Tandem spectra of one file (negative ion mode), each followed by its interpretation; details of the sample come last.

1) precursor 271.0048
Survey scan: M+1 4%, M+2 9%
strong (>30%): 124.008 [C2H6NO3S-]
medium (5-30%): 79.958
weak (<5%): 271.005 [C4H12N2NaO6S2- precursor]
Assignment: The ion is C4H12N2NaO6S2-. This ion alone may not settle the call. Estimated probability 0.91. Retention time: 73 s. Collision energy 40.

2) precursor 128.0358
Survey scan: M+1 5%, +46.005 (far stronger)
strong (>30%): 128.036 [C5H6NO3- precursor]
weak (<5%): 67.019 [C4H3O- (loss of CH3NO2)] 82.030 [C4H4NO- (loss of CH2O2)] 83.952 83.958 84.046 [C4H6NO- (loss of CO2)] 85.030 [C4H5O2- (loss of HNCO)] 101.139
Assignment: The ion is C5H6NO3-. Likely class: Carboxylic acids and derivatives. Estimated probability 1.00. Retention time: 74 s. Collision energy 40.

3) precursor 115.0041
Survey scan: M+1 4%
strong (>30%): 87.009 [C3H3O3- (loss of CO)]
medium (5-30%): 59.014 [C2H3O2- (loss of C2O2)] 71.014 [C3H3O2- (loss of CO2)] 97.932 99.926
weak (<5%): 71.050 72.993 115.004 [C4H3O4- precursor]
Assignment: Ion C4H3O4-, likely [M-H]- of C4H4O4; structure open. Estimated probability 0.97. Retention time: 74 s. Collision energy 40.
Possible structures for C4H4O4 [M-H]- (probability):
  2-formyloxyprop-2-enoic acid, C=C(OC=O)C(=O)O 0.08
  3,3-dihydroxyfuran-2-one, O=C1OC=CC1(O)O 0.07
  Formylpyruvate, O=CCC(=O)C(=O)O 0.04
  not listed 0.81

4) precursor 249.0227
strong (>30%): 124.008 [C2H6NO3S-]
medium (5-30%): 71.014 [C3H3O2-] 79.958 107.927 115.021 167.045 168.029
weak (<5%): 78.959 80.997 89.025 [C3H5O3-] 144.959 160.905 202.966 205.964 206.959
Assignment: The ion is C4H13N2O6S2-. Estimated probability 0.92. Retention time: 74 s. Collision energy 40.

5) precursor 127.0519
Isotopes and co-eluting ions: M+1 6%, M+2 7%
strong (>30%): 127.052 [C5H7N2O2- precursor]
medium (5-30%): 59.014 [C2H3O2- (loss of C3H4N2)] 67.030 [C3H3N2- (loss of C2H4O2)] 81.953 82.030 [C4H4NO- (loss of CH3NO)] 84.046 [C4H6NO- (loss of HNCO)] 109.041 [C5H5N2O- (loss of H2O)]
weak (<5%): 68.984 71.025 [C2H3N2O- (loss of C3H4O)] 99.057 [C4H7N2O- (loss of CO)] 107.025 114.113 121.867
Assignment: The ion is C5H7N2O2-. Estimated probability 1.00. Retention time: 75 s. Collision energy 40.

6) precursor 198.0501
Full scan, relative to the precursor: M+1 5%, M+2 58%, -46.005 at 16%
strong (>30%): 88.041 [C3H6NO2-]
medium (5-30%): 130.063 [C4H8N3O2- (loss of CHNaO2)]
weak (<5%): 87.009 [C3H3O3-] 112.052
Assignment: The ion is C5H9N3NaO4-. Likely class: Carboxylic acids and derivatives. This ion alone may not settle the call. Estimated probability 0.98. Retention time: 79 s. Collision energy 40.

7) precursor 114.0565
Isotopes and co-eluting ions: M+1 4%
strong (>30%): 114.056 [C5H8NO2- precursor]
weak (<5%): 59.014 [C2H3O2- acetate or sugar cross-ring ion] 66.035 [C4H4N- (loss of CH4O2)] 86.025 [C3H4NO2- (loss of C2H4)] 97.931
Assignment: Proline, O=C(O)C1CCCN1; C5H9NO2, [M-H]-. No standard was run. Likely class: Carboxylic acids and derivatives. Estimated probability 0.92. Retention time: 82 s. Collision energy 40.
Possible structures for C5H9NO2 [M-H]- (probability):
  Proline, O=C(O)C1CCCN1 0.92
  2-(prop-1-enylamino)acetic acid, CC=CNCC(=O)O 0.05
  not listed 0.03

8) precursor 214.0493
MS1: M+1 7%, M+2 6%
strong (>30%): 116.072 [C5H10NO2- (loss of H3PO4)]
medium (5-30%): 78.959 [O3P-] 88.041 [C3H6NO2-] 116.929 169.919
weak (<5%): 59.014 143.980
Assignment: Ion C5H13NO6P-, likely [M+HCOO]- of C4H12NO4P; structure open. Likely class: Organic phosphoric acids and derivatives. This ion alone may not settle the call. Estimated probability 0.92. Retention time: 84 s. Collision energy 40.

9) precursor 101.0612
strong (>30%): 101.061 [C5H9O2- precursor]
weak (<5%): 57.035 [C3H5O- (loss of C2H4O)] 68.998
Assignment: Ion C5H9O2-, likely [M-H]- of C5H10O2; structure open. Estimated probability 0.99. Retention time: 93 s. Collision energy 40.
Possible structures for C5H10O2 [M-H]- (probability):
  Pivalic acid, CC(C)(C)C(=O)O 0.30
  isovalerate, CC(C)CC(=O)O 0.17
  2-methylbutanoate, CCC(C)C(=O)O 0.13
  not listed 0.40

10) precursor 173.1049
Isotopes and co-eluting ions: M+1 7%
strong (>30%): 131.083 [C5H11N2O2- (loss of CH2N2)]
medium (5-30%): 154.948
weak (<5%): 71.014 156.078 173.105 [C6H13N4O2- precursor]
Assignment: Ion C6H13N4O2-, likely [M-H]- of C6H14N4O2; structure open. Likely class: Carboxylic acids and derivatives. Estimated probability 0.99. Retention time: 101 s. Collision energy 40.
Possible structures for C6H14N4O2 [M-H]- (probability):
  Arginine, NC(N)=NCCCC(N)C(=O)O 0.44
  3-amino-5-(diaminomethylideneamino)pentanoic acid, N=C(N)NCCC(N)CC(=O)O 0.04
  2-amino-4-[carbamimidoyl(methyl)amino]butanoic acid, CN(CCC(N)C(=O)O)C(=N)N 0.03
  not listed 0.49

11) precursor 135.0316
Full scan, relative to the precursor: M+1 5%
strong (>30%): 92.026 [C4H2N3- (loss of HNCO)] 135.032 [C5H3N4O- precursor]
medium (5-30%): 65.015 [C3HN2- (loss of C2H2N2O)]
weak (<5%): 133.016
Assignment: The ion is C5H3N4O-. Estimated probability 1.00. Retention time: 120 s. Collision energy 40.

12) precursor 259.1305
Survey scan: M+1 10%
strong (>30%): 128.036 [C5H6NO3-] 130.088 [C6H12NO2-] 156.852 158.894
Assignment: The ion is C11H19N2O5-. Estimated probability 0.93. Retention time: 215 s. Collision energy 40.

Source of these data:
Species: Mus musculus
MS platform: Thermo Q Exactive HF hybrid Orbitrap
Study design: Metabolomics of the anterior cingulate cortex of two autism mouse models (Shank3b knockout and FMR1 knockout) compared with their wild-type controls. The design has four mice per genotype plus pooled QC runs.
Genotype: wild type
Strain: FVB129 (wild-type control for FMR1)
Material: anterior cingulate cortex
Sample: chromatography: Reversed phase; Thermo Hypersil GOLD aQ (100 x 2.1mm,1.9um); treatment: WT
Study: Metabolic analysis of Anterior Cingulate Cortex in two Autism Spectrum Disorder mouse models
